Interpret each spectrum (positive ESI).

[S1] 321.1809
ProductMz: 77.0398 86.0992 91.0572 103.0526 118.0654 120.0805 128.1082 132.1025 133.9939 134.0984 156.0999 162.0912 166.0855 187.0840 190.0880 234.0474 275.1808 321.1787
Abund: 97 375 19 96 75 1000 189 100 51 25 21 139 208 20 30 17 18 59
ann: [C6H5+] - - - [C8H8N+] [C8H10N+] [C7H14NO+ (loss of C10H11NO3)] [C6H14NO2+ (loss of C11H11NO2)] - - - [C10H12NO+ (loss of C7H13NO3)] [C9H12NO2+ (loss of C8H13NO2)] - - - - [C17H25N2O4+ precursor]
Annotation?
C17H25N2O4+; most likely C17H24N2O4 as [M+H]+. No structure assigned. Class: Carboxylic acids and derivatives. Estimated probability 0.97. Eluted at 16.4 min.
Structure candidates for C17H24N2O4 [M+H]+, most likely first: CC(=O)NC(Cc1ccccc1)C(=O)NC(CC(C)C)C(=O)O (0.45) | CC(=O)NC(CC(C)C)C(=O)NC(Cc1ccccc1)C(=O)O (0.09) | none of these (0.46)

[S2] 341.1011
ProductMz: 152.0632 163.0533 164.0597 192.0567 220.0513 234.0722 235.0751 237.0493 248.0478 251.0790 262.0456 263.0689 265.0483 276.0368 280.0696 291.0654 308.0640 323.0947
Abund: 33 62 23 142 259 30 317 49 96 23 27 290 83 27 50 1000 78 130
ann: - [C13H7+ (loss of C6H10O6)] - - - - [C16H11O2+ (loss of C3H6O4)] - - - - [C17H11O3+ (loss of C2H6O3)] [C16H9O4+ (loss of C3H8O2)] - - [C18H11O4+ (loss of CH6O2)] - -
What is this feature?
C19H17O6+; most likely C19H16O6 as [M+H]+. No structure assigned. Estimated probability 0.95. Eluted at 16.4 min.

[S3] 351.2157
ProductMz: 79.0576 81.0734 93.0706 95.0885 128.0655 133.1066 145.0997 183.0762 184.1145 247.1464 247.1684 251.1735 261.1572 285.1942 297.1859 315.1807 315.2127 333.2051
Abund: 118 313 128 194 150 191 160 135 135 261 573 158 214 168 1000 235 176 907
ann: - - [C7H9+] - - - - - - [C19H19+ (loss of CH12O5)] [C16H23O2+ (loss of C4H8O3)] - - - [C20H25O2+ (loss of 3 H2O)] - - [C20H29O4+ (loss of H2O)]
What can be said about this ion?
The ion is C20H31O5+. Estimated probability 0.97. Eluted at 16.4 min.

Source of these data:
Source given for the study: vinegar
Acquired on: Agilent 5977B,  TripleTOF5600
Sample: material: commercial vinegar
Project: Comprehensive Metabolomic Comparison of Five Cereal Vinegars Using Non-Targeted and Chemical Isotope Labeling LC-MS Analysis
MassIVE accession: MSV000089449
